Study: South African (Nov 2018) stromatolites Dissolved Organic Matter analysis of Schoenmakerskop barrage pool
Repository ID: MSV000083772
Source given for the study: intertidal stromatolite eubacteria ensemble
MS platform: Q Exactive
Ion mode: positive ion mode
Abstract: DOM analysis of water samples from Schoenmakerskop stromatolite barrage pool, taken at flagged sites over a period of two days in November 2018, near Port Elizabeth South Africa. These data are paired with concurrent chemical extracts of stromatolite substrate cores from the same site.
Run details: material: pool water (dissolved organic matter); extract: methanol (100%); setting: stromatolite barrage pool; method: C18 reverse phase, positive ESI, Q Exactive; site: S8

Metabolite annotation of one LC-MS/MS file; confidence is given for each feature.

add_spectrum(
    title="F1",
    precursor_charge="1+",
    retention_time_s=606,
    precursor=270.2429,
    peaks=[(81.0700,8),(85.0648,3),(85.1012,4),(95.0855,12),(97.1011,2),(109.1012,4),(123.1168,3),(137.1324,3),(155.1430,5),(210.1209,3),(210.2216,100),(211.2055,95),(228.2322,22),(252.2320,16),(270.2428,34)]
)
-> Likely formula C16H31NO2 ([M+H]+, ion C16H32NO2+). Confidence 0.94.
Annotated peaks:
- m/z 81.0700 C6H9+
- m/z 95.0855 C7H11+
- m/z 109.1012 C8H13+
- m/z 155.1430 C10H19O+
- m/z 210.2216 C14H28N+ (loss of C2H4O2)
- m/z 211.2055 C14H27O+ (loss of C2H5NO)
- m/z 228.2322 C14H30NO+ (loss of C2H2O)
- m/z 252.2320 C16H30NO+ (loss of H2O)
- m/z 270.2428 precursor
Structure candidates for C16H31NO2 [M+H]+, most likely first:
- N-(5-oxotetradecyl)acetamide, CCCCCCCCCC(=O)CCCCNC(C)=O 10%
- N-(4-oxotetradecyl)acetamide, CCCCCCCCCCC(=O)CCCNC(C)=O 5%
- something else 85%

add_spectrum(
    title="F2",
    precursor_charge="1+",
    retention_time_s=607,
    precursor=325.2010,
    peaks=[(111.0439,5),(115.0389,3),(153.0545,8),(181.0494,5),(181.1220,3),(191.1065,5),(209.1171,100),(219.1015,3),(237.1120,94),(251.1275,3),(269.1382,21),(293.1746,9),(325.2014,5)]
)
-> Ion formula probably C18H29O5+. Confidence 0.84.
Annotated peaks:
- m/z 111.0439 C6H7O2+
- m/z 153.0545 C8H9O3+
- m/z 181.0494 C9H9O4+
- m/z 191.1065 C12H15O2+
- m/z 209.1171 C12H17O3+
- m/z 237.1120 C13H17O4+ (loss of C5H12O)
- m/z 269.1382 C14H21O5+ (loss of C4H8)
- m/z 293.1746 C17H25O4+ (loss of CH4O)
- m/z 325.2014 precursor

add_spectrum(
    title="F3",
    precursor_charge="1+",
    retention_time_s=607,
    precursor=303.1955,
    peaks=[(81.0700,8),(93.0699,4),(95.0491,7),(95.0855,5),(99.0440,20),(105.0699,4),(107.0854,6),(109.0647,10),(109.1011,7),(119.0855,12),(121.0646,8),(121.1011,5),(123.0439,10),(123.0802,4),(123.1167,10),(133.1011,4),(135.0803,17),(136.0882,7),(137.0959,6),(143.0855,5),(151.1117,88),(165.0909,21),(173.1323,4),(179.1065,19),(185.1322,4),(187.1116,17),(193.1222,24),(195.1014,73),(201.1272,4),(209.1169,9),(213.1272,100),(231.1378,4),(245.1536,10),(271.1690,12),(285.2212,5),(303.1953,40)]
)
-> Composition C19H27O3+; not identified further. Confidence 0.99.
Annotated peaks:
- m/z 81.0700 C6H9+
- m/z 95.0491 C6H7O+
- m/z 95.0855 C7H11+
- m/z 99.0440 C5H7O2+
- m/z 107.0854 C8H11+
- m/z 109.0647 C7H9O+
- m/z 109.1011 C8H13+
- m/z 119.0855 C9H11+
- m/z 121.0646 C8H9O+
- m/z 123.0439 C7H7O2+
- m/z 123.1167 C9H15+
- m/z 137.0959 C9H13O+
- m/z 143.0855 C11H11+
- m/z 151.1117 C10H15O+
- m/z 165.0909 C10H13O2+
- m/z 179.1065 C11H15O2+
- m/z 187.1116 C13H15O+
- m/z 193.1222 C12H17O2+
- m/z 195.1014 C11H15O3+
- m/z 201.1272 C14H17O+
- m/z 209.1169 C12H17O3+ (loss of C7H10)
- m/z 213.1272 C15H17O+ (loss of C4H10O2)
- m/z 231.1378 C15H19O2+ (loss of C4H8O)
- m/z 245.1536 C16H21O2+ (loss of C3H6O)
- m/z 271.1690 C18H23O2+ (loss of CH4O)
- m/z 303.1953 precursor

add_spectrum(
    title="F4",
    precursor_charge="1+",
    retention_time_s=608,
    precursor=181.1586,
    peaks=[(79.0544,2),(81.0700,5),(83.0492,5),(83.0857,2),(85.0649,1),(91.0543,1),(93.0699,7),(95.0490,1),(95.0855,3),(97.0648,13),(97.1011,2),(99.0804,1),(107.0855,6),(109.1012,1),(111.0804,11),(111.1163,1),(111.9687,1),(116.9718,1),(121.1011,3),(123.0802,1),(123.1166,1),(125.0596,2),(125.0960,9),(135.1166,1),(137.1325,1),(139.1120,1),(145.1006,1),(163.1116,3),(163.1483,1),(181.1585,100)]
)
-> Composition C12H21O+; not identified further. Confidence 1.00.
Annotated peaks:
- m/z 79.0544 C6H7+
- m/z 81.0700 C6H9+
- m/z 83.0492 C5H7O+ (loss of C7H14)
- m/z 83.0857 C6H11+ (loss of C6H10O)
- m/z 85.0649 C5H9O+ (loss of C7H12)
- m/z 91.0543 C7H7+ (loss of C5H14O)
- m/z 93.0699 C7H9+ (loss of C5H12O)
- m/z 95.0490 C6H7O+ (loss of C6H14)
- m/z 95.0855 C7H11+ (loss of C5H10O)
- m/z 97.0648 C6H9O+ (loss of C6H12)
- m/z 97.1011 C7H13+ (loss of C5H8O)
- m/z 99.0804 C6H11O+ (loss of C6H10)
- m/z 107.0855 C8H11+ (loss of C4H10O)
- m/z 109.1012 C8H13+ (loss of C4H8O)
- m/z 111.0804 C7H11O+ (loss of C5H10)
- m/z 111.1163 C8H15+ (loss of C4H6O)
- m/z 123.1166 C9H15+ (loss of C3H6O)
- m/z 125.0960 C8H13O+ (loss of C4H8)
- m/z 135.1166 C10H15+ (loss of C2H6O)
- m/z 137.1325 C10H17+ (loss of C2H4O)
- m/z 139.1120 C9H15O+ (loss of C3H6)
- m/z 163.1483 C12H19+ (loss of H2O)
- m/z 181.1585 precursor

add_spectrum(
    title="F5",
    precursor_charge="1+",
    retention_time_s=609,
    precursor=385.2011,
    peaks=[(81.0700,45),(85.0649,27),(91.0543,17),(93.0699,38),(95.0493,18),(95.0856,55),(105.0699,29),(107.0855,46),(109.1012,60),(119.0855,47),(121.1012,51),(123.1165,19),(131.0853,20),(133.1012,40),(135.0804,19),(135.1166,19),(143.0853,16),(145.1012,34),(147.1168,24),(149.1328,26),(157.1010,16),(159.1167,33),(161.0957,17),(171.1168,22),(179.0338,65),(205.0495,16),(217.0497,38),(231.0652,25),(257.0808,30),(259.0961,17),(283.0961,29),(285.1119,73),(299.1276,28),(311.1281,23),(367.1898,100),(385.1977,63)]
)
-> Unassigned.
